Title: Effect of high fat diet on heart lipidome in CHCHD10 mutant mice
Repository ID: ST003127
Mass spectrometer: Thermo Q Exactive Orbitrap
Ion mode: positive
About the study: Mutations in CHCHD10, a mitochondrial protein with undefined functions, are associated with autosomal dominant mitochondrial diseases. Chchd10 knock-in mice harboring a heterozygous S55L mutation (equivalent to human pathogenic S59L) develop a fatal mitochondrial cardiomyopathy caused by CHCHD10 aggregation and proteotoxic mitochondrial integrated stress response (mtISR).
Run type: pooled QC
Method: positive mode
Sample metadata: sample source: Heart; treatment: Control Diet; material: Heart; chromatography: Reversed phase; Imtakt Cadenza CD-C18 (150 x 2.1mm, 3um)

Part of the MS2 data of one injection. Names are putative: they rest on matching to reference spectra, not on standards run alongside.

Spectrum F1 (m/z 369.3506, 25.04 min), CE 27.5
57.0702 [8] "C4H9+"
69.0699 [10] "C5H9+"
71.0855 [9] "C5H11+"
81.0698 [28] "C6H9+"
83.0854 [17] "C6H11+"
95.0854 [28] "C7H11+"
97.1012 [15] "C7H13+"
105.0698 [7] "C8H9+"
107.0853 [9] "C8H11+"
109.1010 [30] "C8H13+"
111.1167 [11] "C8H15+"
119.0853 [6] "C9H11+"
121.1009 [13] "C9H13+"
123.1166 [16] "C9H15+"
133.1009 [11] "C10H13+"
135.1165 [37] "C10H15+"
137.1323 [7] "C10H17+"
147.1164 [50] "C11H15+"
149.1322 [24] "C11H17+"
161.1321 [55] "C12H17+"
163.1479 [13] "C12H19+"
175.1476 [25] "C13H19+"
179.1790 [6] "C13H23+"
189.1630 [13] "C14H21+"
201.1636 [9] "C15H21+"
203.1793 [13] "C15H23+"
205.1950 [6] "C15H25+"
215.1792 [15] "C16H23+"
217.1951 [7] "C16H25+"
229.1944 [7] "C17H25+"
233.2255 [9] "C17H29+"
243.2101 [13] "C18H27+"
257.2249 [10]
259.2413 [10] "C19H31+"
287.2725 [8] "C21H35+ (C6H10 lost)"
369.3506 [100] "precursor"
What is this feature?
The ion is C27H45+. Class: Steroids and steroid derivatives. Possibly formed in the source.

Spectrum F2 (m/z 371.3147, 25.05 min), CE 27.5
57.0702 [17] "C4H9+ from *CCCC"
71.0855 [24] "C5H11+"
83.0489 [2]
101.0595 [28] "C5H9O2+"
111.0439 [36] "C6H7O2+"
129.0543 [100] "C6H9O3+"
147.0648 [67] "C6H11O4+"
Which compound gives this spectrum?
C22H42O4, seen as [M+H]+. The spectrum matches Di(2-ethylhexyl) adipate, CCCCC(CC)COC(=O)CCCCC(=O)OCC(CC)CCCC (MSI level 2). Isomers are not excluded.

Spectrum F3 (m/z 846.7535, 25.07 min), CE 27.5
55.0545 [7] "C4H7+"
57.0703 [18] "C4H9+"
67.0543 [22] "C5H7+"
69.0700 [28] "C5H9+"
71.0856 [20] "C5H11+"
81.0698 [45] "C6H9+"
83.0855 [27] "C6H11+"
85.1010 [14] "C6H13+"
93.0697 [11] "C7H9+"
95.0854 [63] "C7H11+"
97.1011 [31] "C7H13+"
107.0853 [10] "C8H11+"
109.1011 [37] "C8H13+"
111.1165 [13] "C8H15+"
121.1009 [28] "C9H13+"
123.1166 [27] "C9H15+"
125.1319 [4]
135.1168 [24] "C10H15+"
137.1324 [13] "C10H17+"
149.1319 [10] "C11H17+"
151.1483 [6] "C11H19+"
153.1273 [7] "C10H17O+"
163.1468 [4]
219.2103 [8] "C16H27+"
237.2211 [19] "C16H29O+"
239.0954 [7]
239.2359 [7] "C16H31O+"
263.2367 [12] "C18H31O+"
265.2516 [9] "C18H33O+"
311.2574 [4]
547.4715 [49] "C35H63O4+"
549.4870 [52] "C35H65O4+"
551.5048 [6]
573.4869 [47] "C37H65O4+"
575.5019 [100] "C37H67O4+"
601.5200 [14] "C39H69O4+"
Which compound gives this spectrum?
Ion C53H100NO6+, likely [M+NH4]+ of C53H96O6; structure open. Class: Glycerolipids.

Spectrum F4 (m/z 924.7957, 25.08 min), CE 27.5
55.0546 [7] "C4H7+"
57.0701 [24] "C4H9+"
67.0543 [14] "C5H7+"
69.0699 [10] "C5H9+"
71.0855 [23] "C5H11+"
79.0541 [7] "C6H7+"
81.0699 [24] "C6H9+"
83.0853 [15] "C6H11+"
85.1012 [15] "C6H13+"
88.1119 [100]
89.1152 [12]
91.0539 [7] "C7H7+"
93.0699 [12] "C7H9+"
95.0854 [28] "C7H11+"
97.1010 [10] "C7H13+"
105.0698 [6] "C8H9+"
107.0853 [5] "C8H11+"
109.1010 [12] "C8H13+"
111.1165 [5] "C8H15+"
119.0851 [9] "C9H11+"
121.1008 [12] "C9H13+"
123.1165 [9] "C9H15+"
131.0854 [8] "C10H11+"
133.1007 [8] "C10H13+"
135.1163 [10] "C10H15+"
149.1323 [6] "C11H17+"
161.1323 [6] "C12H17+"
203.1791 [9] "C15H23+"
265.2523 [6] "C18H33O+"
339.2880 [7] "C21H39O3+"
577.5208 [7]
579.5322 [6] "C37H71O4+"
603.5342 [8] "C39H71O4+"
625.5145 [11]
627.5327 [6] "C41H71O4+"
924.7985 [6] "precursor"
Which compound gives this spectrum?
The ion is C59H106NO6+. Class: Glycerolipids.

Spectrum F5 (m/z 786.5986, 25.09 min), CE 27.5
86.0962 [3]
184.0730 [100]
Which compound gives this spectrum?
The ion is C44H85NO8P+. Class: Glycerophospholipids.

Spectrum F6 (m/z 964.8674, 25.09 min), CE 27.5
57.0338 [3]
57.0702 [7] "C4H9+"
60.0810 [3]
69.0699 [5] "C5H9+"
71.0855 [7] "C5H11+"
81.0699 [3]
83.0854 [4] "C6H11+"
85.1011 [6] "C6H13+"
88.1118 [2]
95.0854 [2]
97.1009 [5] "C7H13+"
102.1275 [100] "C6H16N+"
103.1308 [17]
111.1165 [3]
Annotation?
The ion is C63H114NO5+. This ion alone may not settle the call.

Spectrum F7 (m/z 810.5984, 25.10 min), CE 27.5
57.0701 [3]
71.0855 [5] "C5H11+"
85.1010 [2]
86.0961 [4]
95.0853 [3]
109.1009 [2]
184.0729 [100]
537.4832 [5]
551.5014 [2]
Identity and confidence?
Ion C46H85NO8P+, likely [M+H]+ of C46H84NO8P; structure open. Class: Glycerophospholipids.

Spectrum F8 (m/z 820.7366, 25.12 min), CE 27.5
55.0545 [9] "C4H7+"
57.0702 [23] "C4H9+"
61.0535 [3]
67.0542 [15] "C5H7+"
69.0698 [19] "C5H9+"
71.0854 [19] "C5H11+"
81.0697 [31] "C6H9+"
83.0853 [28] "C6H11+"
85.1009 [16] "C6H13+"
93.0698 [4] "C7H9+"
95.0854 [38] "C7H11+"
97.1012 [20] "C7H13+"
102.1275 [4]
107.0852 [7] "C8H11+"
109.1008 [26] "C8H13+"
111.1166 [14] "C8H15+"
121.1007 [24] "C9H13+"
123.1166 [17] "C9H15+"
135.1165 [18] "C10H15+"
137.1322 [9] "C10H17+"
149.1321 [3]
163.1472 [3]
184.0728 [9]
211.2054 [9] "C14H27O+"
219.2101 [11] "C16H27+"
237.2203 [19] "C16H29O+"
239.2357 [12] "C16H31O+"
263.2375 [3]
265.2524 [5] "C18H33O+"
311.2584 [4]
521.4566 [23] "C33H61O4+"
523.4695 [16] "C33H63O4+"
547.4697 [57] "C35H63O4+"
549.4865 [100] "C35H65O4+"
575.5005 [40] "C37H67O4+"
577.5167 [8] "C37H69O4+"
Which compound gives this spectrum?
triacylglycerol; TG 48:2; C51H94O6; [M+NH4]+. Only the total of carbons and double bonds is known.

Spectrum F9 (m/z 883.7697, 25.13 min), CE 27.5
57.0701 [11] "C4H9+"
67.0541 [3] "C5H7+"
69.0699 [6] "C5H9+"
71.0855 [16] "C5H11+"
81.0697 [11] "C6H9+"
83.0855 [10] "C6H11+"
85.1010 [9] "C6H13+"
88.1120 [2]
95.0854 [18] "C7H11+"
97.1012 [11] "C7H13+"
99.1164 [2] "C7H15+"
107.0854 [2] "C8H11+"
109.1010 [14] "C8H13+"
111.1166 [2] "C8H15+"
121.1007 [3] "C9H13+"
123.1163 [3] "C9H15+"
130.9227 [2]
135.1158 [2] "C10H15+"
197.0806 [3] "C10H13O4+"
209.8937 [2]
239.2382 [2]
265.2519 [6] "C18H33O+"
427.0477 [2]
577.5197 [28] "C37H69O4+"
578.5270 [3]
579.5343 [18] "C37H71O4+"
580.5320 [2]
581.5366 [3]
583.5382 [2]
599.5014 [24] "C37H68NaO4+"
601.5145 [18] "C37H70NaO4+"
605.5485 [22]
627.5298 [28] "C39H72NaO4+"
883.7693 [100] "precursor"
What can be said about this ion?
Ion C55H104NaO6+, likely [M+Na]+ of C55H104O6; structure open.

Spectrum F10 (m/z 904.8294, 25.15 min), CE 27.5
55.0546 [6] "C4H7+"
57.0702 [19] "C4H9+"
67.0544 [15] "C5H7+"
67.0588 [2]
69.0699 [16] "C5H9+"
71.0855 [19] "C5H11+"
81.0698 [27] "C6H9+"
83.0854 [28] "C6H11+"
85.1010 [13] "C6H13+"
93.0697 [2]
95.0854 [32] "C7H11+"
97.1011 [23] "C7H13+"
109.1011 [22] "C8H13+"
111.1169 [13] "C8H15+"
121.1010 [14] "C9H13+"
123.1167 [12] "C9H15+"
125.1326 [3]
135.1166 [13] "C10H15+"
137.1321 [5] "C10H17+"
149.1325 [8] "C11H17+"
151.1476 [2]
163.1476 [2]
165.1624 [4]
239.2363 [2]
247.2418 [6] "C18H31+"
265.2519 [22] "C18H33O+"
267.2675 [5] "C18H35O+"
575.5069 [3]
577.5178 [11] "C37H69O4+"
603.5333 [69] "C39H71O4+"
603.6317 [2]
604.5367 [8]
605.5484 [100] "C39H73O4+"
606.5527 [3]
607.5651 [8] "C39H75O4+"
631.5637 [13] "C41H75O4+"
Identity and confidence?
Lipid: TG 54:2 (C57H106O6, [M+NH4]+). Sum composition; the individual chains are not resolved.

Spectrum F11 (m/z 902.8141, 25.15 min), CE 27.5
55.0545 [3]
57.0702 [6] "C4H9+"
67.0543 [10] "C5H7+"
67.0590 [4]
69.0699 [12] "C5H9+"
71.0856 [5] "C5H11+"
81.0698 [18] "C6H9+"
83.0854 [17] "C6H11+"
85.1010 [3]
93.0696 [5] "C7H9+"
95.0854 [21] "C7H11+"
97.1010 [14] "C7H13+"
107.0853 [3]
109.1010 [14] "C8H13+"
111.1166 [9] "C8H15+"
121.1009 [14] "C9H13+"
123.1166 [7] "C9H15+"
135.1165 [12] "C10H15+"
137.1324 [4] "C10H17+"
149.1321 [8] "C11H17+"
151.1479 [3]
163.1480 [3]
165.1632 [3]
247.2412 [8] "C18H31+"
265.2519 [21] "C18H33O+"
339.2889 [5] "C21H39O3+"
601.5190 [7] "C39H69O4+"
603.5330 [100] "C39H71O4+"
604.5365 [7]
605.5483 [8] "C39H73O4+"
What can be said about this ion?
Level 3: TG 54:3 | C57H104O6 | [M+NH4]+. Sum composition; the individual chains are not resolved.

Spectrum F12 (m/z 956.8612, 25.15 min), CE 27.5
57.0702 [58] "C4H9+"
67.0543 [43] "C5H7+"
69.0699 [36] "C5H9+"
71.0855 [58] "C5H11+"
79.0540 [16] "C6H7+"
81.0697 [90] "C6H9+"
83.0854 [53] "C6H11+"
85.1010 [42] "C6H13+"
88.1120 [21]
93.0697 [27] "C7H9+"
95.0853 [100] "C7H11+"
97.1010 [48] "C7H13+"
105.0697 [22] "C8H9+"
107.0853 [28] "C8H11+"
109.1010 [63] "C8H13+"
111.1165 [26] "C8H15+"
119.0851 [17] "C9H11+"
121.1009 [45] "C9H13+"
123.1163 [29] "C9H15+"
133.1008 [23] "C10H13+"
135.1165 [32] "C10H15+"
137.1321 [19] "C10H17+"
147.1162 [16] "C11H15+"
203.1791 [19] "C15H23+"
267.2687 [16] "C18H35O+"
297.2577 [17] "C22H33+"
315.2671 [20] "C22H35O+"
341.3046 [22] "C21H41O3+"
601.5189 [16] "C39H69O4+"
605.5499 [38] "C39H73O4+"
607.5643 [48] "C39H75O4+"
629.5502 [29] "C41H73O4+"
633.5797 [19] "C41H77O4+"
655.5638 [94] "C43H75O4+"
657.5803 [47] "C43H77O4+"
659.5944 [21] "C43H79O4+"
Annotation?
The ion is C61H114NO6+. Class: Glycerolipids.

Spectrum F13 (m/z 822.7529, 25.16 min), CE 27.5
55.0545 [4]
57.0338 [3]
57.0702 [24] "C4H9+"
61.0539 [4]
67.0543 [9] "C5H7+"
69.0699 [12] "C5H9+"
71.0855 [27] "C5H11+"
81.0698 [22] "C6H9+"
83.0854 [22] "C6H11+"
85.1011 [19] "C6H13+"
93.0696 [2]
95.0854 [28] "C7H11+"
97.1009 [15] "C7H13+"
99.1169 [4]
107.0852 [2]
109.1010 [18] "C8H13+"
111.1166 [9] "C8H15+"
121.1010 [9] "C9H13+"
123.1166 [11] "C9H15+"
125.1321 [4]
135.1164 [9] "C10H15+"
137.1323 [7] "C10H17+"
149.1320 [4] "C11H17+"
211.2050 [5] "C14H27O+"
219.2097 [3]
237.2208 [8] "C16H29O+"
239.2363 [14] "C16H31O+"
265.2520 [3]
313.2732 [4] "C19H37O3+"
523.4700 [20] "C33H63O4+"
549.4859 [100] "C35H65O4+"
550.4879 [5]
551.5016 [39] "C35H67O4+"
577.5167 [20] "C37H69O4+"
Best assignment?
[M+NH4]+ of TG 48:1, C51H96O6 (rule-based lipid annotation). Only the total of carbons and double bonds is known.

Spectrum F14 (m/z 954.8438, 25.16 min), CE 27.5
57.0702 [44] "C4H9+"
60.0811 [39]
67.0544 [35] "C5H7+"
69.0699 [37] "C5H9+"
71.0855 [53] "C5H11+"
79.0540 [18] "C6H7+"
81.0698 [77] "C6H9+"
83.0855 [55] "C6H11+"
85.1010 [32] "C6H13+"
88.1120 [18]
91.0542 [25] "C7H7+"
93.0696 [38] "C7H9+"
95.0854 [100] "C7H11+"
97.1011 [47] "C7H13+"
102.1275 [23]
105.0696 [32] "C8H9+"
107.0854 [27] "C8H11+"
109.1010 [65] "C8H13+"
111.1166 [19] "C8H15+"
119.0855 [38] "C9H11+"
121.1009 [42] "C9H13+"
123.1165 [29] "C9H15+"
131.0853 [21] "C10H11+"
133.1011 [25] "C10H13+"
135.1162 [35] "C10H15+"
147.1161 [11] "C11H15+"
149.1323 [22] "C11H17+"
203.1793 [21] "C15H23+"
265.2518 [17] "C18H33O+"
315.2670 [11] "C22H35O+"
341.3035 [17] "C21H41O3+"
603.5324 [26] "C39H71O4+"
605.5475 [26] "C39H73O4+"
607.5636 [40] "C39H75O4+"
653.5444 [38]
655.5646 [47] "C43H75O4+"
What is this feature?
The ion is C61H112NO6+.

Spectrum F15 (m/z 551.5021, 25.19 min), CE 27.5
55.0546 [4] "C4H7+"
57.0702 [89] "C4H9+"
67.0543 [16] "C5H7+"
69.0698 [21] "C5H9+"
71.0855 [100] "C5H11+"
81.0698 [46] "C6H9+"
83.0854 [45] "C6H11+"
85.1010 [70] "C6H13+"
88.1119 [4]
95.0854 [69] "C7H11+"
97.1010 [28] "C7H13+"
99.1167 [5] "C7H15+"
102.1277 [4]
104.0820 [2]
109.1010 [42] "C8H13+"
111.1166 [3]
123.1165 [22] "C9H15+"
125.1321 [8] "C9H17+"
137.1322 [14] "C10H17+"
146.8451 [2]
151.1478 [4]
221.2255 [3]
226.1021 [3]
239.2362 [33] "C16H31O+"
424.5216 [3]
458.8645 [3]
551.5029 [83] "precursor"
What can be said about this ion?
The ion is C35H67O4+. May be an in-source fragment of F13.

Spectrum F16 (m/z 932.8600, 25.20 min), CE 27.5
55.0546 [7] "C4H7+"
57.0702 [22] "C4H9+"
67.0543 [21] "C5H7+"
69.0699 [27] "C5H9+"
71.0855 [22] "C5H11+"
74.0963 [7]
81.0698 [42] "C6H9+"
83.0854 [43] "C6H11+"
85.1009 [18] "C6H13+"
88.1119 [100]
93.0697 [6] "C7H9+"
95.0854 [49] "C7H11+"
97.1010 [37] "C7H13+"
102.1276 [25]
107.0852 [6] "C8H11+"
109.1010 [34] "C8H13+"
111.1168 [18] "C8H15+"
121.1008 [19] "C9H13+"
123.1165 [19] "C9H15+"
125.1322 [6] "C9H17+"
135.1165 [14] "C10H15+"
137.1323 [8] "C10H17+"
149.1322 [12] "C11H17+"
247.2421 [9] "C18H31+"
265.2518 [22] "C18H33O+"
293.2824 [8] "C20H37O+"
321.3146 [5] "C22H41O+"
577.5182 [28] "C37H69O4+"
603.5336 [36] "C39H71O4+"
604.5355 [7]
605.5483 [42] "C39H73O4+"
631.5638 [32] "C41H75O4+"
632.5649 [9]
633.5793 [98] "C41H77O4+"
634.5862 [7]
659.5947 [23] "C43H79O4+"
Annotation?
The ion is C59H114NO6+.

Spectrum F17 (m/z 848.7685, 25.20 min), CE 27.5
55.0545 [5] "C4H7+"
57.0702 [23] "C4H9+"
63.9446 [4]
67.0543 [14] "C5H7+"
69.0699 [19] "C5H9+"
71.0855 [24] "C5H11+"
81.0698 [34] "C6H9+"
83.0854 [29] "C6H11+"
85.1009 [17] "C6H13+"
93.0699 [5] "C7H9+"
95.0854 [43] "C7H11+"
97.1011 [24] "C7H13+"
107.0853 [3]
109.1010 [26] "C8H13+"
111.1166 [14] "C8H15+"
121.1010 [17] "C9H13+"
123.1165 [18] "C9H15+"
135.1165 [16] "C10H15+"
137.1320 [10] "C10H17+"
149.1324 [8] "C11H17+"
151.1481 [6] "C11H19+"
165.1634 [3]
219.2105 [3]
237.2205 [9] "C16H29O+"
239.2367 [17] "C16H31O+"
247.2417 [6] "C18H31+"
263.2363 [6] "C18H31O+"
265.2517 [12] "C18H33O+"
313.2733 [5] "C19H37O3+"
549.4863 [62] "C35H65O4+"
550.4884 [4]
551.5020 [25] "C35H67O4+"
575.5019 [100] "C37H67O4+"
576.5055 [6]
577.5173 [51] "C37H69O4+"
603.5338 [8] "C39H71O4+"
Best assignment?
Lipid: TG 50:2 (C53H98O6, [M+NH4]+).

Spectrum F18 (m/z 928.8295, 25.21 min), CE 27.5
57.0702 [27] "C4H9+"
67.0543 [37] "C5H7+"
69.0699 [38] "C5H9+"
71.0856 [29] "C5H11+"
79.0541 [12] "C6H7+"
81.0698 [70] "C6H9+"
83.0854 [43] "C6H11+"
85.1011 [21] "C6H13+"
93.0698 [20] "C7H9+"
95.0853 [81] "C7H11+"
97.1011 [43] "C7H13+"
105.0698 [9] "C8H9+"
107.0853 [17] "C8H11+"
109.1010 [61] "C8H13+"
111.1166 [21] "C8H15+"
119.0853 [10] "C9H11+"
121.1011 [39] "C9H13+"
123.1166 [27] "C9H15+"
133.1010 [11] "C10H13+"
135.1166 [25] "C10H15+"
137.1323 [12] "C10H17+"
149.1316 [17] "C11H17+"
151.1476 [9] "C11H19+"
163.1478 [12] "C12H19+"
263.2370 [9] "C18H31O+"
265.2526 [24] "C18H33O+"
293.2829 [10] "C20H37O+"
339.2896 [14] "C21H39O3+"
341.3039 [12] "C21H41O3+"
601.5168 [54] "C39H69O4+"
603.5333 [28] "C39H71O4+"
605.5476 [17] "C39H73O4+"
607.5615 [10]
627.5331 [18] "C41H71O4+"
629.5486 [100] "C41H73O4+"
631.5632 [56] "C41H75O4+"
Identity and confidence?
[M+NH4]+ of TG 56:4, C59H106O6 (rule-based lipid annotation). Only the total of carbons and double bonds is known.
